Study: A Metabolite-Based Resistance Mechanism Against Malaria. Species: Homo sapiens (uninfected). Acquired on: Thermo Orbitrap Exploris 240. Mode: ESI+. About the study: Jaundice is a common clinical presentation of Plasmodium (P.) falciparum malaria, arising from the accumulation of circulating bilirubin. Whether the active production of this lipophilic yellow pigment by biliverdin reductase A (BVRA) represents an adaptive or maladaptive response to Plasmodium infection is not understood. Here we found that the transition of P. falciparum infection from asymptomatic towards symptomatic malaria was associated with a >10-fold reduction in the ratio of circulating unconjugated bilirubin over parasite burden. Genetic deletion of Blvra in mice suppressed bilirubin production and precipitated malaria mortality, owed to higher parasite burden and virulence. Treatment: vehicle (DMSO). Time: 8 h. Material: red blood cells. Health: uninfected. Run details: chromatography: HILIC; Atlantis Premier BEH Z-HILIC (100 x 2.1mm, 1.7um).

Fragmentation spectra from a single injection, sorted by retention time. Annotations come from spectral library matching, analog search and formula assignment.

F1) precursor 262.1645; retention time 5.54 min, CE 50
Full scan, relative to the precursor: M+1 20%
mz: 59.0491, int: 15 C3H7O+ | mz: 60.0810, int: 11 C3H10N+ | mz: 85.0283, int: 100 C4H5O2+ | mz: 127.1570, int: 7 | mz: 145.0493, int: 10 C6H9O4+ | mz: 262.1656, int: 25 C12H24NO5+ precursor
Assignment: Lipid: CAR 5:0;O (C12H23NO5, [M+H]+).

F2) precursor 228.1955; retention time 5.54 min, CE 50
mz: 61.0018, int: 43 | mz: 67.0545, int: 46 C5H7+ | mz: 95.0858, int: 100 C7H11+ | mz: 111.9506, int: 44 | mz: 139.1157, int: 37
Assignment: Ion formula C13H26NO2+; adduct and structure open. Estimated probability 0.98.

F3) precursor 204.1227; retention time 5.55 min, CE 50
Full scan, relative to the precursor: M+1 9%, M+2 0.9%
mz: 57.0334, int: 2 C3H5O+ | mz: 60.0807, int: 13 C3H10N+ protonated trimethylamine | mz: 85.0283, int: 100 C4H5O2+ acylcarnitine marker | mz: 144.1020, int: 3 C7H14NO2+ loss of C2H4O2 | mz: 145.0496, int: 5 C6H9O4+ loss of C3H9N | mz: 204.1230, int: 14 C9H18NO4+ precursor
Assignment: [M+H]+ of Acetylcarnitine (C9H17NO4); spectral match. CC(=O)OC(CC(=O)[O-])C[N+](C)(C)C In shorthand, CAR 2:0.

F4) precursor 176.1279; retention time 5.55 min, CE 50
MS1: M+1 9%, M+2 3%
mz: 43.0178, int: 9 C2H3O+ | mz: 57.0336, int: 15 C3H5O+ | mz: 60.0807, int: 64 C3H10N+ | mz: 71.0491, int: 17 C4H7O+ | mz: 73.0905, int: 5 | mz: 75.0441, int: 12 C3H7O2+ | mz: 83.1117, int: 4 | mz: 85.0283, int: 91 C4H5O2+ loss of C4H13NO | mz: 115.8781, int: 4 | mz: 117.0544, int: 38 C5H9O3+ loss of C3H9N | mz: 176.1280, int: 100 C8H18NO3+ precursor
Assignment: Level 3: related to the [M+H]+ ion of Carnitine, C[N+](C)(C)CC(O)CC(=O)[O-], with +CH2 (+14.0157 Da). (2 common, 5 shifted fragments) That gives C8H17NO3 ([M+H]+). Probably one more CH2 (methylated form or homolog); the site is not known. The scaffold is a hypothesis.

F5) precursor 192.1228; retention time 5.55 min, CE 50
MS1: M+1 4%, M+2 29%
mz: 45.0334, int: 32 C2H5O+ | mz: 60.0809, int: 29 C3H10N+ | mz: 80.1139, int: 9 | mz: 146.1180, int: 12 C7H16NO2+ loss of CH2O2 | mz: 192.1228, int: 100 C8H18NO4+ precursor
Assignment: Ion formula C8H18NO4+; adduct and structure open. Estimated probability 0.98.

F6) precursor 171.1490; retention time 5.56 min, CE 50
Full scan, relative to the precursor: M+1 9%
mz: 46.0652, int: 90 C2H8N+ | mz: 49.0262, int: 21 | mz: 55.0542, int: 26 C4H7+ | mz: 72.0443, int: 100 C3H6NO+ loss of C6H13N | mz: 89.0711, int: 79 C3H9N2O+ loss of C6H10 | mz: 171.1500, int: 56 C9H19N2O+ precursor
Assignment: Best structure, with high confidence: 3-Cyclohexyl-1,1-dimethylurea, CN(C)C(=O)NC1CCCCC1 (C9H18N2O, [M+H]+). Estimated probability 0.91.
Ranked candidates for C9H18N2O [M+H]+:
- 3-Cyclohexyl-1,1-dimethylurea, CN(C)C(=O)NC1CCCCC1 0.91
- none of these 0.09

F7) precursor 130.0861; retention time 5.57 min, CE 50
mz: 41.0387, int: 4 C3H5+ loss of C3H7NO2 | mz: 57.0699, int: 15 C4H9+ loss of C2H3NO2 | mz: 57.9510, int: 2 | mz: 74.0965, int: 8 C4H12N+ loss of C2O2 | mz: 84.0807, int: 100 C5H10N+ loss of CH2O2 | mz: 130.0861, int: 36 C6H12NO2+ precursor
Assignment: Ion C6H12NO2+, likely [M+H]+ of C6H11NO2; structure open. Estimated probability 0.93.
Ranked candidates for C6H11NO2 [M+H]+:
- cycloleucine, NC1(C(=O)O)CCCC1 0.36
- none of these 0.64

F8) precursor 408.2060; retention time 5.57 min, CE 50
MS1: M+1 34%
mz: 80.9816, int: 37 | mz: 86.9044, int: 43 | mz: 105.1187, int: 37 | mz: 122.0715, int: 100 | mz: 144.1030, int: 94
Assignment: No confident match or formula.

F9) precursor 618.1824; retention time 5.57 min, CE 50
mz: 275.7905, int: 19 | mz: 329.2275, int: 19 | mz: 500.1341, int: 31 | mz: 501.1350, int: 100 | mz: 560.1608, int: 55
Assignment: Not annotated.

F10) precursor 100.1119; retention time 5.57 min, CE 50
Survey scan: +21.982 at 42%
mz: 42.0206, int: 18 | mz: 55.0543, int: 32 C4H7+ loss of C2H7N | mz: 83.0856, int: 32 C6H11+ loss of NH3 | mz: 100.1117, int: 100 C6H14N+ precursor
Assignment: Ion formula C6H14N+; adduct and structure open. Estimated probability 1.00.

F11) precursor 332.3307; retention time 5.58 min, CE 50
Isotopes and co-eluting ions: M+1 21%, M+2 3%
mz: 58.0650, int: 38 C3H8N+ | mz: 91.0541, int: 100 C7H7+ | mz: 240.2684, int: 25 C16H34N+ loss of C7H8 | mz: 332.3308, int: 77 C23H42N+ precursor
Assignment: Benzyl-dimethyl-tetradecylammonium, CCCCCCCCCCCCCC[N+](C)(C)Cc1ccccc1 or a close isomer (C23H42N, [M]+). Likely class: Benzene and substituted derivatives. Estimated probability 0.97.
Ranked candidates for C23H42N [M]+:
- Benzyl-dimethyl-tetradecylammonium, CCCCCCCCCCCCCC[N+](C)(C)Cc1ccccc1 0.97
- none of these 0.03

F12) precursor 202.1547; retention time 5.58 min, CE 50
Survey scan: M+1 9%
mz: 58.0650, int: 5 C3H8N+ | mz: 125.8581, int: 5 | mz: 144.1017, int: 100 C7H14NO2+ loss of C2H6N2
Assignment: Ion formula C9H20N3O2+; adduct and structure open. Estimated probability 0.97.

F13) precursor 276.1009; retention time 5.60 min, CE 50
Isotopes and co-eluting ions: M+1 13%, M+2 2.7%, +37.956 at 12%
mz: 58.0652, int: 19 C3H8N+ | mz: 59.0731, int: 15 | mz: 60.0808, int: 15 C3H10N+ | mz: 91.0625, int: 5 | mz: 141.0116, int: 46 C5H5N2OS+ | mz: 185.0010, int: 6 | mz: 185.0619, int: 6 | mz: 200.0851, int: 100 C8H14N3OS+ loss of C2H4O3 | mz: 200.9582, int: 5 | mz: 244.0751, int: 12 C9H14N3O3S+ loss of CH4O
Assignment: Ion C10H18N3O4S+; neutral C10H17N3O4S, RDBE 4; structure open.

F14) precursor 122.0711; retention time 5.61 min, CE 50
mz: 42.0339, int: 54 C2H4N+ loss of C4H4N2 | mz: 56.0500, int: 16 C3H6N+ loss of C3H2N2 | mz: 61.0335, int: 13 | mz: 80.0494, int: 18 C5H6N+ loss of CH2N2 | mz: 81.0449, int: 74 C4H5N2+ loss of C2H3N | mz: 122.0714, int: 100 C6H8N3+ precursor
Assignment: Ion formula C6H8N3+; adduct and structure open. Estimated probability 1.00.

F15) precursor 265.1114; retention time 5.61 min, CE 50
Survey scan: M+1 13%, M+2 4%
mz: 80.0494, int: 1 | mz: 81.0446, int: 16 C4H5N2+ | mz: 122.0712, int: 100 C6H8N3+ | mz: 144.0477, int: 27 C6H10NOS+ | mz: 144.1018, int: 2
Assignment: Ion formula C12H17N4OS+; adduct and structure open. Likely class: Diazines. Estimated probability 1.00.

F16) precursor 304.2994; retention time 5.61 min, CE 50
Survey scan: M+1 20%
mz: 57.0699, int: 2 | mz: 58.0651, int: 38 C3H8N+ | mz: 91.0542, int: 100 C7H7+ | mz: 212.2375, int: 22 C14H30N+ loss of C7H8 | mz: 282.7765, int: 2 | mz: 304.2997, int: 57 C21H38N+ precursor
Assignment: Ion formula C21H38N+; adduct and structure open. Estimated probability 1.00.

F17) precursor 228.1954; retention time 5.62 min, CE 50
mz: 67.0543, int: 83 C5H7+ | mz: 69.0698, int: 85 C5H9+ | mz: 81.0701, int: 100 C6H9+ | mz: 95.0855, int: 89 C7H11+ | mz: 109.1016, int: 83 C8H13+
Assignment: Ion formula C13H26NO2+; adduct and structure open. Estimated probability 1.00.

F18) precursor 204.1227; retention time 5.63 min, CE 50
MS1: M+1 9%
mz: 57.0336, int: 1 C3H5O+ | mz: 60.0807, int: 12 C3H10N+ protonated trimethylamine | mz: 85.0283, int: 100 C4H5O2+ acylcarnitine marker | mz: 144.1014, int: 2 C7H14NO2+ loss of C2H4O2 | mz: 145.0496, int: 6 C6H9O4+ loss of C3H9N | mz: 204.1228, int: 14 C9H18NO4+ precursor
Assignment: Neutral formula C9H17NO4 ([M+H]+); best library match Acetylcarnitine, SMILES CC(=O)OC(CC(=O)[O-])C[N+](C)(C)C. Shorthand CAR 2:0. Class: Lipids and lipid-like molecules > Fatty Acyls.

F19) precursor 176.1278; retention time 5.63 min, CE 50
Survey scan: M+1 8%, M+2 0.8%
mz: 43.0178, int: 8 C2H3O+ | mz: 57.0334, int: 12 C3H5O+ | mz: 60.0807, int: 63 C3H10N+ | mz: 71.0491, int: 19 C4H7O+ | mz: 75.0439, int: 10 C3H7O2+ | mz: 82.9465, int: 2 | mz: 85.0284, int: 93 C4H5O2+ loss of C4H13NO | mz: 88.8704, int: 2 | mz: 108.8513, int: 2 | mz: 117.0546, int: 41 C5H9O3+ loss of C3H9N | mz: 157.1482, int: 2 | mz: 176.1280, int: 100 C8H18NO3+ precursor
Assignment: Ion formula C8H18NO3+; adduct and structure open. Estimated probability 1.00.

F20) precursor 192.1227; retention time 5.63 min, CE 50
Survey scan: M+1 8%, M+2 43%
mz: 45.0334, int: 33 C2H5O+ | mz: 60.0809, int: 27 C3H10N+ | mz: 101.9918, int: 12 | mz: 167.0926, int: 12 | mz: 192.1230, int: 100 C8H18NO4+ precursor
Assignment: Ion formula C8H18NO4+; adduct and structure open. Estimated probability 1.00.

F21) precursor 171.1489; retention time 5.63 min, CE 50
mz: 46.0651, int: 94 C2H8N+ | mz: 55.0544, int: 36 C4H7+ | mz: 60.0469, int: 21 | mz: 72.0444, int: 100 C3H6NO+ loss of C6H13N | mz: 89.0710, int: 64 C3H9N2O+ loss of C6H10
Assignment: Best structure, with high confidence: 3-Cyclohexyl-1,1-dimethylurea, CN(C)C(=O)NC1CCCCC1 (C9H18N2O, [M+H]+). Estimated probability 0.91.
Ranked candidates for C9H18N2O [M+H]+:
- 3-Cyclohexyl-1,1-dimethylurea, CN(C)C(=O)NC1CCCCC1 0.91
- none of these 0.09

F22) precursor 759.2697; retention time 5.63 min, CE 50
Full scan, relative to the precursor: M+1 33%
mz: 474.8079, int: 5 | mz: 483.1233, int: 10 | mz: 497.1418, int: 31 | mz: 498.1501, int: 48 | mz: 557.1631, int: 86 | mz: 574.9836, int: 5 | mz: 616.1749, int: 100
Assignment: Unassigned.

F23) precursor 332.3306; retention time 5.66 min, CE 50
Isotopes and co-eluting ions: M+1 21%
mz: 58.0650, int: 40 C3H8N+ | mz: 91.0541, int: 100 C7H7+ | mz: 240.2685, int: 25 C16H34N+ loss of C7H8 | mz: 332.3309, int: 86 C23H42N+ precursor
Assignment: Benzyl-dimethyl-tetradecylammonium, CCCCCCCCCCCCCC[N+](C)(C)Cc1ccccc1 or a close isomer (C23H42N, [M]+). Likely class: Benzene and substituted derivatives. Estimated probability 0.97.
Ranked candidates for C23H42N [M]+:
- Benzyl-dimethyl-tetradecylammonium, CCCCCCCCCCCCCC[N+](C)(C)Cc1ccccc1 0.97
- none of these 0.03

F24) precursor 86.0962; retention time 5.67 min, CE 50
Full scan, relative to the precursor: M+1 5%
mz: 41.0385, int: 11 C3H5+ loss of C2H7N | mz: 42.0337, int: 2 | mz: 43.0541, int: 1 | mz: 44.0494, int: 50 C2H6N+ loss of C3H6 | mz: 56.0493, int: 1 | mz: 57.0572, int: 8 | mz: 58.0651, int: 4 C3H8N+ loss of C2H4 | mz: 67.0541, int: 1 | mz: 69.0698, int: 49 C5H9+ loss of NH3 | mz: 82.0651, int: 1 | mz: 86.0963, int: 100 C5H12N+ precursor
Assignment: Ion formula C5H12N+; adduct and structure open. Possibly formed in the source. Estimated probability 1.00.

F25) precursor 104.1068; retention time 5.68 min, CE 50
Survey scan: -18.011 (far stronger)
mz: 41.9452, int: 10 | mz: 58.0651, int: 15 C3H8N+ loss of C2H6O | mz: 60.0808, int: 13 C3H10N+ loss of C2H4O | mz: 104.1069, int: 100 C5H14NO+ precursor
Assignment: Ion formula C5H14NO+; adduct and structure open. Estimated probability 1.00.

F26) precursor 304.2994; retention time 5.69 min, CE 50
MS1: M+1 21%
mz: 58.0650, int: 36 C3H8N+ | mz: 91.0541, int: 100 C7H7+ | mz: 212.2370, int: 26 C14H30N+ loss of C7H8 | mz: 304.2996, int: 58 C21H38N+ precursor
Assignment: Benzododecinium, CCCCCCCCCCCC[N+](C)(C)Cc1ccccc1 or a close isomer (C21H38N, [M]+). Likely class: Benzene and substituted derivatives. Estimated probability 0.97.
Ranked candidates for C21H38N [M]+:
- Benzododecinium, CCCCCCCCCCCC[N+](C)(C)Cc1ccccc1 0.97
- none of these 0.03

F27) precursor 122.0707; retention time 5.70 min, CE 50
mz: 42.0317, int: 13 | mz: 42.0338, int: 52 C2H4N+ loss of C4H4N2 | mz: 80.0493, int: 15 C5H6N+ loss of CH2N2 | mz: 81.0449, int: 57 C4H5N2+ loss of C2H3N | mz: 122.0715, int: 100 C6H8N3+ precursor
Assignment: Ion formula C6H8N3+; adduct and structure open. Estimated probability 0.96.

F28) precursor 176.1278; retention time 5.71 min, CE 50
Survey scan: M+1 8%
mz: 41.0385, int: 1 | mz: 43.0178, int: 10 C2H3O+ | mz: 44.0493, int: 1 | mz: 57.0334, int: 13 C3H5O+ | mz: 60.0807, int: 63 C3H10N+ | mz: 71.0491, int: 21 C4H7O+ | mz: 75.0440, int: 12 C3H7O2+ | mz: 85.0283, int: 98 C4H5O2+ loss of C4H13NO | mz: 117.0546, int: 40 C5H9O3+ loss of C3H9N | mz: 176.1281, int: 100 C8H18NO3+ precursor
Assignment: Ion formula C8H18NO3+; adduct and structure open. Estimated probability 1.00.

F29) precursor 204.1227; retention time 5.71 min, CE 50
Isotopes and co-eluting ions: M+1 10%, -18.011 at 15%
mz: 57.0336, int: 2 C3H5O+ | mz: 60.0807, int: 12 C3H10N+ protonated trimethylamine | mz: 85.0283, int: 100 C4H5O2+ acylcarnitine marker | mz: 144.1021, int: 2 C7H14NO2+ loss of C2H4O2 | mz: 145.0494, int: 5 C6H9O4+ loss of C3H9N | mz: 204.1226, int: 12 C9H18NO4+ precursor
Assignment: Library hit: Acetylcarnitine; C9H17NO4; [M+H]+; CC(=O)OC(CC(=O)[O-])C[N+](C)(C)C. Belongs to Fatty Acyls.

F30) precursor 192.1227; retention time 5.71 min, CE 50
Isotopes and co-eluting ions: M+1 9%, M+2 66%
mz: 45.0335, int: 28 C2H5O+ | mz: 60.0809, int: 27 C3H10N+ | mz: 146.1174, int: 15 C7H16NO2+ loss of CH2O2 | mz: 192.1229, int: 100 C8H18NO4+ precursor
Assignment: Ion formula C8H18NO4+; adduct and structure open. Estimated probability 1.00.

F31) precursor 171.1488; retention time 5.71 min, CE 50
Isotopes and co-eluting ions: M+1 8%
mz: 46.0651, int: 100 C2H8N+ | mz: 55.0544, int: 28 C4H7+ | mz: 72.0445, int: 87 C3H6NO+ loss of C6H13N | mz: 79.0017, int: 20 | mz: 89.0710, int: 68 C3H9N2O+ loss of C6H10 | mz: 171.1505, int: 38 C9H19N2O+ precursor
Assignment: Best structure, with high confidence: 3-Cyclohexyl-1,1-dimethylurea, CN(C)C(=O)NC1CCCCC1 (C9H18N2O, [M+H]+). Likely class: Organic carbonic acids and derivatives. Estimated probability 0.91.
Ranked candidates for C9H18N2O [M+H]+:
- 3-Cyclohexyl-1,1-dimethylurea, CN(C)C(=O)NC1CCCCC1 0.91
- none of these 0.09

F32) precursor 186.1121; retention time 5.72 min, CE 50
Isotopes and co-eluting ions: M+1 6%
mz: 67.0543, int: 16 C5H7+ | mz: 74.0599, int: 9 C3H8NO+ | mz: 95.0490, int: 13 C6H7O+ loss of C3H9NO2 | mz: 100.9671, int: 30 | mz: 126.0915, int: 36 C7H12NO+ loss of C2H4O2 | mz: 167.9190, int: 7 | mz: 168.1023, int: 21 C9H14NO2+ loss of H2O | mz: 186.1123, int: 100 C9H16NO3+ precursor
Assignment: Ion C9H16NO3+, likely [M+H]+ of C9H15NO3; structure open. Estimated probability 0.98.
Ranked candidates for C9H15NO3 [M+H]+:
- Ecgonine, CN1C2CCC1C(C(=O)O)C(O)C2 0.31
- none of these 0.69

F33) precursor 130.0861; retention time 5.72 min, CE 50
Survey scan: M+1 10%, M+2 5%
mz: 41.0385, int: 3 | mz: 53.0166, int: 3 | mz: 57.0698, int: 22 C4H9+ loss of C2H3NO2 | mz: 74.0964, int: 13 C4H12N+ loss of C2O2 | mz: 84.0445, int: 5 C4H6NO+ loss of C2H6O | mz: 84.0807, int: 100 C5H10N+ loss of CH2O2 | mz: 130.0861, int: 36 C6H12NO2+ precursor
Assignment: Ion C6H12NO2+, likely [M+H]+ of C6H11NO2; structure open. Likely class: Carboxylic acids and derivatives. Estimated probability 1.00.
